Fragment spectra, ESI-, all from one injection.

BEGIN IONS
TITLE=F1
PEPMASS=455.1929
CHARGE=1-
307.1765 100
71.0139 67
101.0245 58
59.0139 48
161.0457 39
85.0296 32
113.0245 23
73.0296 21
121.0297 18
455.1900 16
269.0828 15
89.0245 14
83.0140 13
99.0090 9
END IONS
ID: Ion C22H31O10-, likely [M-H]- of C22H32O10; structure open. Collision energy 27.5.
Annotated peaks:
  m/z 455.1900 C22H31O10- (precursor)
  m/z 307.1765 C14H27O7- (C8H4O3 lost)
  m/z 161.0457 C6H9O5-
  m/z 121.0297 C7H5O2-
  m/z 113.0245 C5H5O3-
  m/z 101.0245 C4H5O3-
  m/z 99.0090 C4H3O3-
  m/z 89.0245 C3H5O3-
  m/z 85.0296 C4H5O2-
  m/z 83.0140 C4H3O2-
  m/z 73.0296 C3H5O2-
  m/z 71.0139 C3H3O2-
  m/z 59.0139 C2H3O2-

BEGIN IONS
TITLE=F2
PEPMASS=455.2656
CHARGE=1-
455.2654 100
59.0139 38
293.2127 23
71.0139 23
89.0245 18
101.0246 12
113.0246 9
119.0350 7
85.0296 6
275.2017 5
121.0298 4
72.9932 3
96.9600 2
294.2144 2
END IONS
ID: Ion C24H39O8-, likely [M-H]- of C24H40O8; structure open. Collision energy 27.5.
Annotated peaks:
  m/z 455.2654 C24H39O8- (precursor)
  m/z 293.2127 C18H29O3- (C6H10O5 lost)
  m/z 275.2017 C18H27O2- (C6H12O6 lost)
  m/z 121.0298 C7H5O2-
  m/z 119.0350 C4H7O4-
  m/z 113.0246 C5H5O3-
  m/z 101.0246 C4H5O3-
  m/z 89.0245 C3H5O3-
  m/z 85.0296 C4H5O2-
  m/z 72.9932 C2HO3-
  m/z 71.0139 C3H3O2-
  m/z 59.0139 C2H3O2-

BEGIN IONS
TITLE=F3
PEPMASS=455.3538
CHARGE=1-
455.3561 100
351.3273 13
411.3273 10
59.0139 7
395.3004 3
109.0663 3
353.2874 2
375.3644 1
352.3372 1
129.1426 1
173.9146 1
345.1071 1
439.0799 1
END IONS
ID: Ion C30H47O3-, likely [M-H]- of C30H48O3; structure open. Collision energy 27.5.
Ranked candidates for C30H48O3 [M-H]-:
  Polpunonic acid, CC1C(=O)CCC2C1(C)CCC1C2(C)CCC2(C)C3CC(C)(C(=O)O)CCC3(C)CCC12C, p=16%
  secaubryenol, C=C(CO)C1CCC2C3(C)CCC(C(C)CCC=C(C)C)C3(C)CCC23CC13CCC(=O)O, p=13%
  C=C(C)C1CCC2(C)C1CCC1(C)C2CCC2C(C)(CC(=O)O)C(C(C)(C)C=O)CCC21C, p=5%
  Alstonic acid A, CC(C)C1CCC2C1(C)CCC1(C)C3=C(CCC21C)C(C)(CC(=O)O)C(C(C)(C)C=O)CC3, p=4%
  Ganodermanondiol, CC(CCC(O)C(C)(C)O)C1CCC2(C)C3=CCC4C(C)(C)C(=O)CCC4(C)C3=CCC12C, p=4%
  other, p=58%
Annotated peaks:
  m/z 455.3561 C30H47O3- (precursor)
  m/z 411.3273 C28H43O2- (C2H4O lost)
  m/z 351.3273 C23H43O2- (C7H4O lost)
  m/z 109.0663 C7H9O-
  m/z 59.0139 C2H3O2-

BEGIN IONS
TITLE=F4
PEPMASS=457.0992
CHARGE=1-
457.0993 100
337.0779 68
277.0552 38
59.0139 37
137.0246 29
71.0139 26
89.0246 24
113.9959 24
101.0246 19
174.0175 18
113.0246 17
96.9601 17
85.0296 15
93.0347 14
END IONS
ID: Ion C19H21O13-, likely [M-H]- of C19H22O13; structure open. Collision energy 27.5.
Annotated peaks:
  m/z 457.0993 C19H21O13- (precursor)
  m/z 337.0779 C12H17O11- (C7H4O2 lost)
  m/z 174.0175 C6H6O6-•
  m/z 137.0246 C7H5O3-
  m/z 113.9959 C4H2O4-•
  m/z 113.0246 C5H5O3-
  m/z 101.0246 C4H5O3-
  m/z 93.0347 C6H5O-
  m/z 89.0246 C3H5O3-
  m/z 85.0296 C4H5O2-
  m/z 71.0139 C3H3O2-
  m/z 59.0139 C2H3O2-

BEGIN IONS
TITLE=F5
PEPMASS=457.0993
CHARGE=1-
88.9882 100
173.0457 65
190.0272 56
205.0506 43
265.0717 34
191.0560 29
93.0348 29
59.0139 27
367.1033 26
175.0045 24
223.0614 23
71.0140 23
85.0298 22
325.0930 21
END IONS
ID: Ion formula probably C19H21O13-. Collision energy 27.5.
Annotated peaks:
  m/z 367.1033 C17H19O9- (C2H2O4 lost)
  m/z 325.0930 C15H17O8- (C4H4O5 lost)
  m/z 265.0717 C13H13O6- (C6H8O7 lost)
  m/z 223.0614 C11H11O5-
  m/z 205.0506 C11H9O4-
  m/z 191.0560 C7H11O6-
  m/z 190.0272 C10H6O4-•
  m/z 173.0457 C7H9O5-
  m/z 93.0348 C6H5O-
  m/z 88.9882 C2HO4-
  m/z 85.0298 C4H5O2-
  m/z 71.0140 C3H3O2-
  m/z 59.0139 C2H3O2-

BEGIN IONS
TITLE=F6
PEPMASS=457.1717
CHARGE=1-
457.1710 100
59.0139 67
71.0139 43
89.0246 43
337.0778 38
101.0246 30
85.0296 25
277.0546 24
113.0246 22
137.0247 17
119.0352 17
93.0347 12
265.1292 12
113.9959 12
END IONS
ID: Ion C21H29O11-, likely [M-H]- of C21H30O11; structure open. Collision energy 27.5.
Annotated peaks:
  m/z 457.1710 C21H29O11- (precursor)
  m/z 337.0778 C12H17O11- (C9H12 lost)
  m/z 265.1292 C11H21O7- (C10H8O4 lost)
  m/z 137.0247 C7H5O3-
  m/z 119.0352 C4H7O4-
  m/z 113.9959 C4H2O4-•
  m/z 113.0246 C5H5O3-
  m/z 101.0246 C4H5O3-
  m/z 93.0347 C6H5O-
  m/z 89.0246 C3H5O3-
  m/z 85.0296 C4H5O2-
  m/z 71.0139 C3H3O2-
  m/z 59.0139 C2H3O2-

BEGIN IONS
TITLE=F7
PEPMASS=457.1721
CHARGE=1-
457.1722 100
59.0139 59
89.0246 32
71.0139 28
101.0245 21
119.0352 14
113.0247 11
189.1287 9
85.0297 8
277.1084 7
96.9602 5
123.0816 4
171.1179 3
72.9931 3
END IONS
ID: Ion C21H29O11-, likely [M-H]- of C21H30O11; structure open. Collision energy 27.5.
Annotated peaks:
  m/z 457.1722 C21H29O11- (precursor)
  m/z 277.1084 C15H17O5- (C6H12O6 lost)
  m/z 189.1287 C13H17O-
  m/z 171.1179 C13H15-
  m/z 123.0816 C8H11O-
  m/z 119.0352 C4H7O4-
  m/z 113.0247 C5H5O3-
  m/z 101.0245 C4H5O3-
  m/z 89.0246 C3H5O3-
  m/z 85.0297 C4H5O2-
  m/z 72.9931 C2HO3-
  m/z 71.0139 C3H3O2-
  m/z 59.0139 C2H3O2-

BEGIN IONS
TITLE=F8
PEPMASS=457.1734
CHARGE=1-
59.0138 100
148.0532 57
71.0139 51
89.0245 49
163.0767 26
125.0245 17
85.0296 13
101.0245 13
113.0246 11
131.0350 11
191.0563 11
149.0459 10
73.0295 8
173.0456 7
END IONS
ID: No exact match. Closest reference: a known compound, CC(C)=CCc1cc(OC2OC(COC3OCC(O)(CO)C3O)C(O)C(O)C2O)ccc1O ([M-H]- 471.1872), shifted by -14.0157 (-CH2). So [M-H]- of C21H30O11. Likely change: one CH2 fewer (demethylated form or lower homolog). Treat the relationship as a lead only. Collision energy 27.5.
Annotated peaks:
  m/z 191.0563 C7H11O6-
  m/z 163.0767 C10H11O2-
  m/z 149.0459 C5H9O5-
  m/z 148.0532 C9H8O2-•
  m/z 131.0350 C5H7O4-
  m/z 125.0245 C6H5O3-
  m/z 113.0246 C5H5O3-
  m/z 101.0245 C4H5O3-
  m/z 89.0245 C3H5O3-
  m/z 85.0296 C4H5O2-
  m/z 73.0295 C3H5O2-
  m/z 71.0139 C3H3O2-
  m/z 59.0138 C2H3O2-

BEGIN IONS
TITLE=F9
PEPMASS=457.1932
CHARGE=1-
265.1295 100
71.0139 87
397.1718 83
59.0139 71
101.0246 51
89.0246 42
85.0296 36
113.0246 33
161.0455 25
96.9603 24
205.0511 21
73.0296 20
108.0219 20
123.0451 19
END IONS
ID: Ion C18H33O13-, likely [M+CH3COO]- of C16H30O11; structure open. Collision energy 27.5.
Annotated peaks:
  m/z 397.1718 C16H29O11- (C2H4O2 lost)
  m/z 265.1295 C11H21O7- (C7H12O6 lost)
  m/z 205.0511 C11H9O4-
  m/z 161.0455 C6H9O5-
  m/z 123.0451 C7H7O2-
  m/z 113.0246 C5H5O3-
  m/z 108.0219 C6H4O2-•
  m/z 101.0246 C4H5O3-
  m/z 89.0246 C3H5O3-
  m/z 85.0296 C4H5O2-
  m/z 73.0296 C3H5O2-
  m/z 71.0139 C3H3O2-
  m/z 59.0139 C2H3O2-

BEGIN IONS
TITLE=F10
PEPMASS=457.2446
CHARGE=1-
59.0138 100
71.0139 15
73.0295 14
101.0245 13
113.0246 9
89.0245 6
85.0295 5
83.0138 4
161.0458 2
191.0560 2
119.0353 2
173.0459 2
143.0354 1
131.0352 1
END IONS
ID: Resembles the [M+HCOO]- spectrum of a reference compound (CC1=CC2C(CC1OC1OC(CO)C(O)C(O)C1O)C(C)CC(=O)C2C(C)C, m/z 443.2287); the precursor differs by +CH2. Likely C22H36O7, observed as [M+HCOO]-. Most simply one more CH2 (methylated form or homolog), position undetermined. Collision energy 27.5.
Annotated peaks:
  m/z 173.0459 C7H9O5-
  m/z 161.0458 C6H9O5-
  m/z 113.0246 C5H5O3-
  m/z 101.0245 C4H5O3-
  m/z 89.0245 C3H5O3-
  m/z 85.0295 C4H5O2-
  m/z 73.0295 C3H5O2-
  m/z 71.0139 C3H3O2-
  m/z 59.0138 C2H3O2-

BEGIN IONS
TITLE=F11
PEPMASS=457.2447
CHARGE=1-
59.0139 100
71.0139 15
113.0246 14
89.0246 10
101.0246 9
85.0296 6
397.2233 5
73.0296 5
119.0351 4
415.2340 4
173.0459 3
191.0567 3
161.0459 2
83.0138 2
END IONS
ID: Level 3: related to the [M+HCOO]- ion of a known compound, CC1=CC2C(CC1OC1OC(CO)C(O)C(O)C1O)C(C)CC(=O)C2C(C)C, with +CH2 (+14.0157 Da). Likely C22H36O7, observed as [M+HCOO]-. Suggests one more CH2 (methylated form or homolog). Collision energy 27.5.
Annotated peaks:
  m/z 397.2233 C21H33O7- (C2H4O2 lost)
  m/z 173.0459 C7H9O5-
  m/z 161.0459 C6H9O5-
  m/z 113.0246 C5H5O3-
  m/z 101.0246 C4H5O3-
  m/z 89.0246 C3H5O3-
  m/z 85.0296 C4H5O2-
  m/z 73.0296 C3H5O2-
  m/z 71.0139 C3H3O2-
  m/z 59.0139 C2H3O2-

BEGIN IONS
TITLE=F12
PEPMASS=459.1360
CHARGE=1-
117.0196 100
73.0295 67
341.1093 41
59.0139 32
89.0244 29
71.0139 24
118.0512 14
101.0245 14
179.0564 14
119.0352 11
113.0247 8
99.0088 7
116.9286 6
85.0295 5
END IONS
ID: Composition C16H27O15-; not identified further. Collision energy 27.5.
Annotated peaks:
  m/z 341.1093 C12H21O11- (C4H6O4 lost)
  m/z 179.0564 C6H11O6-
  m/z 119.0352 C4H7O4-
  m/z 117.0196 C4H5O4-
  m/z 113.0247 C5H5O3-
  m/z 101.0245 C4H5O3-
  m/z 99.0088 C4H3O3-
  m/z 89.0244 C3H5O3-
  m/z 85.0295 C4H5O2-
  m/z 73.0295 C3H5O2-
  m/z 71.0139 C3H3O2-
  m/z 59.0139 C2H3O2-

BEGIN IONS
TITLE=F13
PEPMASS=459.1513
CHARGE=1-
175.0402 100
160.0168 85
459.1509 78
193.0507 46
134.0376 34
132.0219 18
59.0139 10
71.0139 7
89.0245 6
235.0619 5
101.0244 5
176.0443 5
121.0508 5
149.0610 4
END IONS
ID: Ion C20H27O12-, likely [M-H]- of C20H28O12; structure open. Class: Fatty Acyls. Collision energy 27.5.
Ranked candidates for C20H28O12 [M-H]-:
  COc1cc(C=CC(=O)OCC2OC(OCC(O)C(O)CO)C(O)C(O)C2O)ccc1O (in silico), p=19%
  other, p=81%
Annotated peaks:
  m/z 459.1509 C20H27O12- (precursor)
  m/z 235.0619 C12H11O5-
  m/z 193.0507 C10H9O4-
  m/z 175.0402 C10H7O3-
  m/z 149.0610 C9H9O2-
  m/z 134.0376 C8H6O2-•
  m/z 121.0508 C4H9O4-
  m/z 101.0244 C4H5O3-
  m/z 89.0245 C3H5O3-
  m/z 71.0139 C3H3O2-
  m/z 59.0139 C2H3O2-

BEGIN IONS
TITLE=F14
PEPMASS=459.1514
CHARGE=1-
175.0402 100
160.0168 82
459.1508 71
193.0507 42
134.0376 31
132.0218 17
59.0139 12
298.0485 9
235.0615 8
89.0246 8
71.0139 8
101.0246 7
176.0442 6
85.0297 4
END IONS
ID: Ion C20H27O12-, likely [M-H]- of C20H28O12; structure open. Class: Fatty Acyls. Collision energy 27.5.
Ranked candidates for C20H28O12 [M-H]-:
  COc1cc(C=CC(=O)OCC2OC(OCC(O)C(O)CO)C(O)C(O)C2O)ccc1O (in silico), p=19%
  other, p=81%
Annotated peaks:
  m/z 459.1508 C20H27O12- (precursor)
  m/z 235.0615 C12H11O5-
  m/z 193.0507 C10H9O4-
  m/z 175.0402 C10H7O3-
  m/z 134.0376 C8H6O2-•
  m/z 101.0246 C4H5O3-
  m/z 89.0246 C3H5O3-
  m/z 71.0139 C3H3O2-
  m/z 59.0139 C2H3O2-

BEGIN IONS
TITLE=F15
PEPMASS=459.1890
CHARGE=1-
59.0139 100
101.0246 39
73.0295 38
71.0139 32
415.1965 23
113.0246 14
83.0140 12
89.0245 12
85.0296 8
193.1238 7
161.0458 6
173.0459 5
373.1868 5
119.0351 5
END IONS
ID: Ion C21H31O11-, likely [M-H]- of C21H32O11; structure open. Collision energy 27.5.
Annotated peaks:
  m/z 373.1868 C18H29O8- (C3H2O3 lost)
  m/z 193.1238 C12H17O2-
  m/z 173.0459 C7H9O5-
  m/z 161.0458 C6H9O5-
  m/z 119.0351 C4H7O4-
  m/z 113.0246 C5H5O3-
  m/z 101.0246 C4H5O3-
  m/z 89.0245 C3H5O3-
  m/z 85.0296 C4H5O2-
  m/z 83.0140 C4H3O2-
  m/z 73.0295 C3H5O2-
  m/z 71.0139 C3H3O2-
  m/z 59.0139 C2H3O2-

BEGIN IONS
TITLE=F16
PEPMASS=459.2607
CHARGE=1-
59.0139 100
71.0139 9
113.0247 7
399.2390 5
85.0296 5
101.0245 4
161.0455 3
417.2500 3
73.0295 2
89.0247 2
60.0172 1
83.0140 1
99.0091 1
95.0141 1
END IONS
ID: Composition C23H39O9-; not identified further. Collision energy 27.5.
Annotated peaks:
  m/z 399.2390 C21H35O7- (C2H4O2 lost)
  m/z 113.0247 C5H5O3-
  m/z 101.0245 C4H5O3-
  m/z 85.0296 C4H5O2-
  m/z 71.0139 C3H3O2-
  m/z 59.0139 C2H3O2-

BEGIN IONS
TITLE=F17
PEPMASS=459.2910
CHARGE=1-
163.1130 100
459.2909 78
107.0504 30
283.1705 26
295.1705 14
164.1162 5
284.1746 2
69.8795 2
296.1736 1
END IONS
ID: Ion C31H39O3-, likely [M-H]- of C31H40O3; structure open. Class: Benzene and substituted derivatives. Collision energy 27.5.
Ranked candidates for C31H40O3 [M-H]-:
  Cc1cc(Cc2cc(C)cc(C(C)(C)C)c2O)c(O)c(Cc2cc(C)cc(C(C)(C)C)c2O)c1, p=48%
  CCCCc1cc(C)cc(Cc2cc(C)cc(Cc3cc(C)cc(CCCC)c3O)c2O)c1O, p=5%
  other, p=47%
Annotated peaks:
  m/z 459.2909 C31H39O3- (precursor)
  m/z 295.1705 C20H23O2- (C11H16O lost)
  m/z 283.1705 C19H23O2- (C12H16O lost)
  m/z 163.1130 C11H15O-
  m/z 107.0504 C7H7O-

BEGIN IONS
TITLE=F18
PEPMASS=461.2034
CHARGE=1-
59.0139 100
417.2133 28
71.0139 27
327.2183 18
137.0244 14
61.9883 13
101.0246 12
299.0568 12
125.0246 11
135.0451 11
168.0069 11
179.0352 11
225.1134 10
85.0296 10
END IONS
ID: Composition C21H33O11-; not identified further. Collision energy 27.5.
Annotated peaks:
  m/z 417.2133 C20H33O9- (CO2 lost)
  m/z 327.2183 C18H31O5- (C3H2O6 lost)
  m/z 225.1134 C12H17O4-
  m/z 179.0352 C9H7O4-
  m/z 168.0069 C7H4O5-•
  m/z 137.0244 C7H5O3-
  m/z 135.0451 C8H7O2-
  m/z 125.0246 C6H5O3-
  m/z 101.0246 C4H5O3-
  m/z 85.0296 C4H5O2-
  m/z 71.0139 C3H3O2-
  m/z 59.0139 C2H3O2-

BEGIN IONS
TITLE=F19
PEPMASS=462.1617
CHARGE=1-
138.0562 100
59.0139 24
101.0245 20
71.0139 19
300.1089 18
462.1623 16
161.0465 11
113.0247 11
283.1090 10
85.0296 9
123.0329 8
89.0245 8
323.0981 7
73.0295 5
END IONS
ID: Ion C19H28NO12-, likely [M-H]- of C19H29NO12; structure open. Collision energy 27.5.
Annotated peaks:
  m/z 462.1623 C19H28NO12- (precursor)
  m/z 323.0981 C12H19O10- (C7H9NO2 lost)
  m/z 300.1089 C13H18NO7- (C6H10O5 lost)
  m/z 161.0465 C6H9O5-
  m/z 138.0562 C7H8NO2-
  m/z 113.0247 C5H5O3-
  m/z 101.0245 C4H5O3-
  m/z 89.0245 C3H5O3-
  m/z 85.0296 C4H5O2-
  m/z 73.0295 C3H5O2-
  m/z 71.0139 C3H3O2-
  m/z 59.0139 C2H3O2-

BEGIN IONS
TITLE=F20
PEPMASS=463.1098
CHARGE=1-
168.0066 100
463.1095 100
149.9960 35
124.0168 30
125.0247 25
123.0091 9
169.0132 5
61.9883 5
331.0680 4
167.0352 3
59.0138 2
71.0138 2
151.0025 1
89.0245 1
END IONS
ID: Ion C18H23O14-, likely [M-H]- of C18H24O14; structure open. Class: Benzene and substituted derivatives. Collision energy 27.5.
Annotated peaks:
  m/z 463.1095 C18H23O14- (precursor)
  m/z 168.0066 C7H4O5-•
  m/z 125.0247 C6H5O3-
  m/z 124.0168 C6H4O3-•

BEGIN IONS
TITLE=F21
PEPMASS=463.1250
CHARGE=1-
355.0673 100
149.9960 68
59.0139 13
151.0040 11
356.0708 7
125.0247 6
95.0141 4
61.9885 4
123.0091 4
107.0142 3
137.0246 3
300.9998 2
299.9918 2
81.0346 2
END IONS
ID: Ion formula probably C22H23O11-. Collision energy 27.5.
Annotated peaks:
  m/z 355.0673 C15H15O10- (C7H8O lost)
  m/z 125.0247 C6H5O3-
  m/z 95.0141 C5H3O2-
  m/z 59.0139 C2H3O2-

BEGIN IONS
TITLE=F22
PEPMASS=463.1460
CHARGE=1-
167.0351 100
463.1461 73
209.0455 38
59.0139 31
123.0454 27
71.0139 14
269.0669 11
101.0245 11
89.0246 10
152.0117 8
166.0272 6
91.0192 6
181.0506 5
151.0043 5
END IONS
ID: Composition C19H27O13-; not identified further. Class: Tannins. Collision energy 27.5.
Annotated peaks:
  m/z 463.1461 C19H27O13- (precursor)
  m/z 269.0669 C12H13O7- (C7H14O6 lost)
  m/z 209.0455 C10H9O5-
  m/z 181.0506 C9H9O4-
  m/z 167.0351 C8H7O4-
  m/z 123.0454 C7H7O2-
  m/z 101.0245 C4H5O3-
  m/z 89.0246 C3H5O3-
  m/z 71.0139 C3H3O2-
  m/z 59.0139 C2H3O2-

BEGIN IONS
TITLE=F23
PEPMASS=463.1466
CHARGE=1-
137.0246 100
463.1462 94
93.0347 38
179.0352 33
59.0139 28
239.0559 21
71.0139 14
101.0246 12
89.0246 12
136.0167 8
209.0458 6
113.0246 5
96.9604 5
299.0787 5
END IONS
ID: Ion C19H27O13-, likely [M-H]- of C19H28O13; structure open. Class: Fatty Acyls. Collision energy 27.5.
Ranked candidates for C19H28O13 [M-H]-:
  O=C(OCC1OC(OCC(O)C(O)C(O)C(O)CO)C(O)C(O)C1O)c1ccc(O)cc1 (in silico), p=15%
  other, p=85%
Annotated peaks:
  m/z 463.1462 C19H27O13- (precursor)
  m/z 299.0787 C13H15O8- (C6H12O5 lost)
  m/z 239.0559 C11H11O6-
  m/z 209.0458 C10H9O5-
  m/z 179.0352 C9H7O4-
  m/z 137.0246 C7H5O3-
  m/z 113.0246 C5H5O3-
  m/z 101.0246 C4H5O3-
  m/z 93.0347 C6H5O-
  m/z 89.0246 C3H5O3-
  m/z 71.0139 C3H3O2-
  m/z 59.0139 C2H3O2-

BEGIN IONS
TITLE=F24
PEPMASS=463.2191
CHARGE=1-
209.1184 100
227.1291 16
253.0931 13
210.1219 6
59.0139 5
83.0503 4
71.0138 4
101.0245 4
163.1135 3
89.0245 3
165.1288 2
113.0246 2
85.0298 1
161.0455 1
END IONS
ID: Ion C21H35O11-, likely [M-H]- of C21H36O11; structure open. Collision energy 27.5.
Annotated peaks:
  m/z 253.0931 C9H17O8-
  m/z 227.1291 C12H19O4-
  m/z 209.1184 C12H17O3-
  m/z 83.0503 C5H7O-
  m/z 71.0138 C3H3O2-
  m/z 59.0139 C2H3O2-

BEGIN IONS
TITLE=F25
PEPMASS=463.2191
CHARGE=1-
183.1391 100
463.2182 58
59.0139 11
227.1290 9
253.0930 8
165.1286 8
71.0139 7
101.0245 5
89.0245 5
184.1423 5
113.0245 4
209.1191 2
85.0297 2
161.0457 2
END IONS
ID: Ion C21H35O11-, likely [M-H]- of C21H36O11; structure open. Collision energy 27.5.
Annotated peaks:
  m/z 463.2182 C21H35O11- (precursor)
  m/z 253.0930 C9H17O8-
  m/z 227.1290 C12H19O4-
  m/z 183.1391 C11H19O2-
  m/z 165.1286 C11H17O-
  m/z 101.0245 C4H5O3-
  m/z 89.0245 C3H5O3-
  m/z 71.0139 C3H3O2-
  m/z 59.0139 C2H3O2-

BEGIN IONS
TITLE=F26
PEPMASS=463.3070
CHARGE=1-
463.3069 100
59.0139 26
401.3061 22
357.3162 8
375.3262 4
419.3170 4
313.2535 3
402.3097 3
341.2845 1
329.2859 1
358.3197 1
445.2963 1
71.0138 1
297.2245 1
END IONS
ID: Ion C27H43O6-, likely [M-H]- of C27H44O6; structure open. Collision energy 27.5.
Annotated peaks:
  m/z 463.3069 C27H43O6- (precursor)
  m/z 419.3170 C26H43O4- (CO2 lost)
  m/z 401.3061 C26H41O3- (CH2O3 lost)
  m/z 357.3162 C25H41O- (C2H2O5 lost)
  m/z 313.2535 C22H33O- (C5H10O5 lost)
  m/z 59.0139 C2H3O2-

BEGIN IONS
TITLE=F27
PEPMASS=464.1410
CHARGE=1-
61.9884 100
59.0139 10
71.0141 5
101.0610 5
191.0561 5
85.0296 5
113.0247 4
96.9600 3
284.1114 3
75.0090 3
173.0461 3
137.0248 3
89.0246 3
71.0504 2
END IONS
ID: Formula only (level 4): ion C18H26NO13-; adduct uncertain. Collision energy 27.5.
Annotated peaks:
  m/z 191.0561 C7H11O6-
  m/z 101.0610 C5H9O2-
  m/z 85.0296 C4H5O2-
  m/z 71.0141 C3H3O2-
  m/z 59.0139 C2H3O2-

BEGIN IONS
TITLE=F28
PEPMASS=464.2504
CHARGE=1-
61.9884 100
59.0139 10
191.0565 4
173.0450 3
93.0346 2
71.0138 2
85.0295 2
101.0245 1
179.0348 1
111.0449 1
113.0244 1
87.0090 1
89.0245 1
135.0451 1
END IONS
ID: Formula only (level 4): ion C21H38NO10-; adduct uncertain. Collision energy 27.5.
Annotated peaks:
  m/z 59.0139 C2H3O2-

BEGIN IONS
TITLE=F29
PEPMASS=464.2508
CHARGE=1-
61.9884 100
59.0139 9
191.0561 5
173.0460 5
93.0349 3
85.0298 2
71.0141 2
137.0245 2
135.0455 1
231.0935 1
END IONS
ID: Formula only (level 4): ion C21H38NO10-; adduct uncertain. Collision energy 27.5.
Annotated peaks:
  m/z 191.0561 C7H11O6-
  m/z 173.0460 C7H9O5-
  m/z 59.0139 C2H3O2-

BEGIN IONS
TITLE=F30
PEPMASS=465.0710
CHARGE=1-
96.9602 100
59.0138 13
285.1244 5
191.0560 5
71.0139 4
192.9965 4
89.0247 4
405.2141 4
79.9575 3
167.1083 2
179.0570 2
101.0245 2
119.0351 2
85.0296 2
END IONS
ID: C17H21O13S- fits the precursor and fragments; [M-H]- of C17H22O13S. Structure not assigned. Collision energy 27.5.
Annotated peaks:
  m/z 192.9965 C9H5O3S-
  m/z 191.0560 C7H11O6-
  m/z 96.9602 HO4S-
  m/z 89.0247 C3H5O3-
  m/z 71.0139 C3H3O2-
  m/z 59.0138 C2H3O2-

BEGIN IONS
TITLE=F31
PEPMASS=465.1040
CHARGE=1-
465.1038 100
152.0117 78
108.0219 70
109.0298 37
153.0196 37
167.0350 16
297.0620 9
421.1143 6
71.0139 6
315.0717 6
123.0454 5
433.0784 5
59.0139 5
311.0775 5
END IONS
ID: Ion C21H21O12-, likely [M-H]- of C21H22O12; structure open. Class: Tannins. Collision energy 27.5.
Ranked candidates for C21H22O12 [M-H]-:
  COc1cc(C(=O)OCC2OC(Oc3ccc(O)c(C(=O)O)c3)C(O)C(O)C2O)ccc1O, p=30%
  COc1cc(C(=O)O)ccc1OC1OC(COC(=O)c2cc(O)ccc2O)C(O)C(O)C1O, p=5%
  other, p=65%
Annotated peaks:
  m/z 465.1038 C21H21O12- (precursor)
  m/z 433.0784 C20H17O11- (CH4O lost)
  m/z 421.1143 C20H21O10- (CO2 lost)
  m/z 311.0775 C14H15O8- (C7H6O4 lost)
  m/z 297.0620 C13H13O8- (C8H8O4 lost)
  m/z 167.0350 C8H7O4-
  m/z 153.0196 C7H5O4-
  m/z 152.0117 C7H4O4-•
  m/z 123.0454 C7H7O2-
  m/z 109.0298 C6H5O2-
  m/z 108.0219 C6H4O2-•
  m/z 71.0139 C3H3O2-
  m/z 59.0139 C2H3O2-

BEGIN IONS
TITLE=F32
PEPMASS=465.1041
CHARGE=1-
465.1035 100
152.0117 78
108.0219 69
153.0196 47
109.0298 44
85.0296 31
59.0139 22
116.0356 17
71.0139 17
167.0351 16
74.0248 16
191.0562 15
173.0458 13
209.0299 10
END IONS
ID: Ion C21H21O12-, likely [M-H]- of C21H22O12; structure open. Class: Tannins. Collision energy 27.5.
Ranked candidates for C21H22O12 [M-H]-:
  COc1cc(C(=O)OCC2OC(Oc3ccc(O)c(C(=O)O)c3)C(O)C(O)C2O)ccc1O, p=30%
  COc1cc(C(=O)O)ccc1OC1OC(COC(=O)c2cc(O)ccc2O)C(O)C(O)C1O, p=5%
  other, p=65%
Annotated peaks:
  m/z 465.1035 C21H21O12- (precursor)
  m/z 209.0299 C6H9O8-
  m/z 191.0562 C7H11O6-
  m/z 173.0458 C7H9O5-
  m/z 167.0351 C8H7O4-
  m/z 153.0196 C7H5O4-
  m/z 152.0117 C7H4O4-•
  m/z 109.0298 C6H5O2-
  m/z 108.0219 C6H4O2-•
  m/z 85.0296 C4H5O2-
  m/z 71.0139 C3H3O2-
  m/z 59.0139 C2H3O2-

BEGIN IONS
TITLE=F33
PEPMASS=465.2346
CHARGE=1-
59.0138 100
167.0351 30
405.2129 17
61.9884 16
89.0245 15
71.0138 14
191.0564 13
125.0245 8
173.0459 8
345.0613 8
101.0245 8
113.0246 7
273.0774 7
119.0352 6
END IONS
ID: Composition C21H37O11-; not identified further. Collision energy 27.5.
Annotated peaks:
  m/z 405.2129 C19H33O9- (C2H4O2 lost)
  m/z 191.0564 C7H11O6-
  m/z 173.0459 C7H9O5-
  m/z 167.0351 C8H7O4-
  m/z 125.0245 C6H5O3-
  m/z 119.0352 C4H7O4-
  m/z 113.0246 C5H5O3-
  m/z 101.0245 C4H5O3-
  m/z 89.0245 C3H5O3-
  m/z 71.0138 C3H3O2-
  m/z 59.0138 C2H3O2-

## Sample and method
Study organism: Phyllostachys edulis
Acquired on: Q Exactive
Study: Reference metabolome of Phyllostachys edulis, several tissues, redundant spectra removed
